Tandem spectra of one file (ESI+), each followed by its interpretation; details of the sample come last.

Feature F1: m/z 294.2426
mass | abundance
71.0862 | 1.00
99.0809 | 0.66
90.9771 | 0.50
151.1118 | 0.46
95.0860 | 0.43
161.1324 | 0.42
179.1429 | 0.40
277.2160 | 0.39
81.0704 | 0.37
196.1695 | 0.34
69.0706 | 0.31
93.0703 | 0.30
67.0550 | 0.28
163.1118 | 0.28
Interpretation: Ion formula C18H32NO2+; adduct and structure open. Elutes at 5.1 min.
Annotated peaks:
  277.2160 = C18H29O2+ loss of NH3
  196.1695 = C12H22NO+ loss of C6H10O
  179.1429 = C12H19O+ loss of C6H13NO
  163.1118 = C11H15O+ loss of C7H17NO
  161.1324 = C12H17+ loss of C6H15NO2
  151.1118 = C10H15O+ loss of C8H17NO
  99.0809 = C6H11O+ loss of C12H21NO
  95.0860 = C7H11+ loss of C11H21NO2
  93.0703 = C7H9+
  81.0704 = C6H9+
  71.0862 = C5H11+
  69.0706 = C5H9+
  67.0550 = C5H7+

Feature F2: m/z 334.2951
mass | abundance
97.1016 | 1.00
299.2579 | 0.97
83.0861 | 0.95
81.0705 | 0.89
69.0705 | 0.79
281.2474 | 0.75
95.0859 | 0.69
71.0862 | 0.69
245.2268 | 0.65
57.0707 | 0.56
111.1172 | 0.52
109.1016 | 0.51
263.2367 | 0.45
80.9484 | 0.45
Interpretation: Level 3: C18H36O4 | [M+NH4]+ | 9,10-Dihydroxystearic acid or isomer | CCCCCCCCC(O)C(O)CCCCCCCC(=O)O Shorthand FA 18:0;O2. Branching and double-bond position are not determined by this spectrum. Elutes at 5.1 min.
Annotated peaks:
  299.2579 = C18H35O3+ loss of H2O + NH3
  281.2474 = C18H33O2+ loss of 2 H2O + NH3
  263.2367 = C18H31O+ loss of H9NO3
  245.2268 = C18H29+ loss of H11NO4
  109.1016 = C8H13+
  97.1016 = C7H13+
  95.0859 = C7H11+
  83.0861 = C6H11+
  81.0705 = C6H9+
  71.0862 = C5H11+
  69.0705 = C5H9+
  57.0707 = C4H9+

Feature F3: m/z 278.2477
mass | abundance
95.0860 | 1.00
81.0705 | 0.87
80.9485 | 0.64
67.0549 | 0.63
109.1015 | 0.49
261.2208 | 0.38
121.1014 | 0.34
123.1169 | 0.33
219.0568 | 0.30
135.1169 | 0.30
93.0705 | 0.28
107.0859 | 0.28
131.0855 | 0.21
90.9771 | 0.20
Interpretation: Ion formula C18H32NO+; adduct and structure open. Elutes at 4.9 min.
Annotated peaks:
  261.2208 = C18H29O+ loss of NH3
  135.1169 = C10H15+ loss of C8H17NO
  131.0855 = C10H11+ loss of C8H21NO
  123.1169 = C9H15+ loss of C9H17NO
  121.1014 = C9H13+ loss of C9H19NO
  109.1015 = C8H13+ loss of C10H19NO
  107.0859 = C8H11+ loss of C10H21NO
  95.0860 = C7H11+ loss of C11H21NO
  93.0705 = C7H9+ loss of C11H23NO
  81.0705 = C6H9+ loss of C12H23NO
  67.0549 = C5H7+

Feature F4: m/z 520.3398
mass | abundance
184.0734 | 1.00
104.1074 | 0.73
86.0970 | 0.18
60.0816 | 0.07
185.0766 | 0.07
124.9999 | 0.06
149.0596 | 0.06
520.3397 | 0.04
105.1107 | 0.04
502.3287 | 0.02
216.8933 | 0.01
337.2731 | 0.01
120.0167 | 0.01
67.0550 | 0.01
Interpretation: lysophosphatidylcholine; LPC 18:2; C26H50NO7P; [M+H]+. Double-bond position and branching are not determined. Elutes at 5.1 min.
Annotated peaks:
  520.3397 = C26H51NO7P+ precursor
  184.0734 = C5H15NO4P+
  149.0596 = C9H9O2+
  124.9999 = C2H6O4P+
  104.1074 = C5H14NO+
  86.0970 = C5H12N+
  60.0816 = C3H10N+

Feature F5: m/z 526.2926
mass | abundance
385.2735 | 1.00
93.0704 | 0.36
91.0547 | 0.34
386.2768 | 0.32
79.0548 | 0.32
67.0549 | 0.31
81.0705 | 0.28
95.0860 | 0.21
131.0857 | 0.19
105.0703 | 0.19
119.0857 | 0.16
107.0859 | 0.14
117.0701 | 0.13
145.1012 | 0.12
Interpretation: Level 3: LPE 22:6 | C27H44NO7P | [M+H]+. Elutes at 5.0 min.
Annotated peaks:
  385.2735 = C25H37O3+ loss of C2H8NO4P
  145.1012 = C11H13+
  131.0857 = C10H11+
  119.0857 = C9H11+
  117.0701 = C9H9+
  107.0859 = C8H11+
  105.0703 = C8H9+
  95.0860 = C7H11+
  93.0704 = C7H9+
  91.0547 = C7H7+
  81.0705 = C6H9+
  79.0548 = C6H7+
  67.0549 = C5H7+

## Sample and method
Organism or sample type: Homo sapiens
Acquired on: Q Exactive
Study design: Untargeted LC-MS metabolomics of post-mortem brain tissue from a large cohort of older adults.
Run details: material: brain tissue
Project: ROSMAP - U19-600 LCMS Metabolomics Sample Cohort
Tags: brain
